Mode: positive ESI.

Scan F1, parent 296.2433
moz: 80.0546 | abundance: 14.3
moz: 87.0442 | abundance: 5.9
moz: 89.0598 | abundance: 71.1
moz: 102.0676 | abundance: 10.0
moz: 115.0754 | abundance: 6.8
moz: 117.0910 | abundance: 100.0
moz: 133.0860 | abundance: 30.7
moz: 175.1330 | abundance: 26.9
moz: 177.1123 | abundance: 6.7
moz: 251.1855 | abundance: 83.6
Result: Ion C14H34NO5+, likely [M+NH4]+ of C14H30O5; structure open. Confidence 0.97. Eluted at 274 s.
Assigned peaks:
- 251.1855 = C12H27O5+ (loss of C2H7N)
- 117.0910 = C6H13O2+ (loss of C8H21NO3)
- 115.0754 = C6H11O2+ (loss of C8H23NO3)
- 89.0598 = C4H9O2+
- 87.0442 = C4H7O2+

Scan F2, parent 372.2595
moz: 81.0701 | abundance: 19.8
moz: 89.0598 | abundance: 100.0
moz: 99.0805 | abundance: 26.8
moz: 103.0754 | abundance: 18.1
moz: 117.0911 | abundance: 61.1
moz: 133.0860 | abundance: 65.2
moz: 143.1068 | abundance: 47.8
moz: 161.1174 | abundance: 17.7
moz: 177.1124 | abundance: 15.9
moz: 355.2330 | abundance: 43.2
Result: Ion C16H38NO8+, likely [M+NH4]+ of C16H34O8; structure open. Confidence 0.99. Eluted at 270 s.
Assigned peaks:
- 355.2330 = C16H35O8+ (loss of NH3)
- 177.1124 = C8H17O4+ (loss of C8H21NO4)
- 161.1174 = C8H17O3+
- 143.1068 = C8H15O2+
- 117.0911 = C6H13O2+
- 103.0754 = C5H11O2+
- 99.0805 = C6H11O+
- 89.0598 = C4H9O2+
- 81.0701 = C6H9+

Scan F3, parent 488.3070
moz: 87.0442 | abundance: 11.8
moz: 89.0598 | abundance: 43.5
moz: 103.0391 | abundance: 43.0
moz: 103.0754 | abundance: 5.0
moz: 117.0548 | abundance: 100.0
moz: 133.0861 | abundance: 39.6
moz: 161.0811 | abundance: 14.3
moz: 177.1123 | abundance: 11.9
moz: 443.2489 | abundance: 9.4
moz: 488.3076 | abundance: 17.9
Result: Ion C21H46NO11+, likely [M+NH4]+ of C21H42O11; structure open. Confidence 0.96. Eluted at 273 s.
Assigned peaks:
- 488.3076 = precursor
- 443.2489 = C19H39O11+ (loss of C2H7N)
- 177.1123 = C8H17O4+
- 161.0811 = C7H13O4+
- 117.0548 = C5H9O3+
- 103.0754 = C5H11O2+
- 103.0391 = C4H7O3+
- 89.0598 = C4H9O2+
- 87.0442 = C4H7O2+
Possible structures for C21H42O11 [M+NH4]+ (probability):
- CCOCCOCCOCCOCCOCCOCCOCCOCCOCC(=O)OC (7%)
- CCOC(=O)CCOCCOCCOCCOCCOCCOCCOCCOCCO (4%)
- none of these (89%)

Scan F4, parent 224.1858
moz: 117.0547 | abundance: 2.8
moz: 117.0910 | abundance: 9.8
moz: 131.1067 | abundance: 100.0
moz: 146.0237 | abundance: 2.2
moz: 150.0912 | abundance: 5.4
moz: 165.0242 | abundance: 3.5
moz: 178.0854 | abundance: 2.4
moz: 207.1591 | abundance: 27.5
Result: Ion C10H26NO4+, likely [M+NH4]+ of C10H22O4; structure open. Class: Organooxygen compounds. Confidence 0.97. Eluted at 275 s.
Assigned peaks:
- 207.1591 = C10H23O4+ (loss of NH3)
- 131.1067 = C7H15O2+ (loss of C3H11NO2)
- 117.0910 = C6H13O2+ (loss of C4H13NO2)
Possible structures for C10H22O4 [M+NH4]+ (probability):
- COCC(C)OCC(C)OCC(C)O (8%)
- 3-[3-(3-methoxypropoxy)propoxy]propan-1-ol, COCCCOCCCOCCCO (7%)
- 1-[1-(2-methoxypropoxy)propan-2-yloxy]propan-2-ol, COC(C)COCC(C)OCC(C)O (7%)
- 1-[2-(2-methoxypropoxy)propoxy]propan-2-ol, COC(C)COC(C)COCC(C)O (3%)
- none of these (75%)

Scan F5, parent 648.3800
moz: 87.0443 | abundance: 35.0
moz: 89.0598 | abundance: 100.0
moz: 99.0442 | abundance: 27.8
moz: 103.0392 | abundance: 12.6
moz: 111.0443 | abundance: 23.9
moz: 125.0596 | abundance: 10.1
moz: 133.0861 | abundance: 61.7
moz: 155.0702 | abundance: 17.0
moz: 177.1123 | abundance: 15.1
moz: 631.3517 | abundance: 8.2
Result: Ion C28H58NO15+, likely [M+NH4]+ of C28H54O15; structure open. Confidence 0.96. Eluted at 275 s.
Assigned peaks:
- 177.1123 = C8H17O4+
- 155.0702 = C8H11O3+
- 125.0596 = C7H9O2+
- 111.0443 = C6H7O2+
- 103.0392 = C4H7O3+
- 99.0442 = C5H7O2+
- 89.0598 = C4H9O2+
- 87.0443 = C4H7O2+
Possible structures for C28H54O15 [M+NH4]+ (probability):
- OCCOCCOCCOCCOCCOCCOC1COC2C(OCCOCCOCCOCCOCCO)COC12 (in silico) (14%)
- none of these (86%)

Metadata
Source given for the study: environmental samples
Instrument: Q Exactive
Run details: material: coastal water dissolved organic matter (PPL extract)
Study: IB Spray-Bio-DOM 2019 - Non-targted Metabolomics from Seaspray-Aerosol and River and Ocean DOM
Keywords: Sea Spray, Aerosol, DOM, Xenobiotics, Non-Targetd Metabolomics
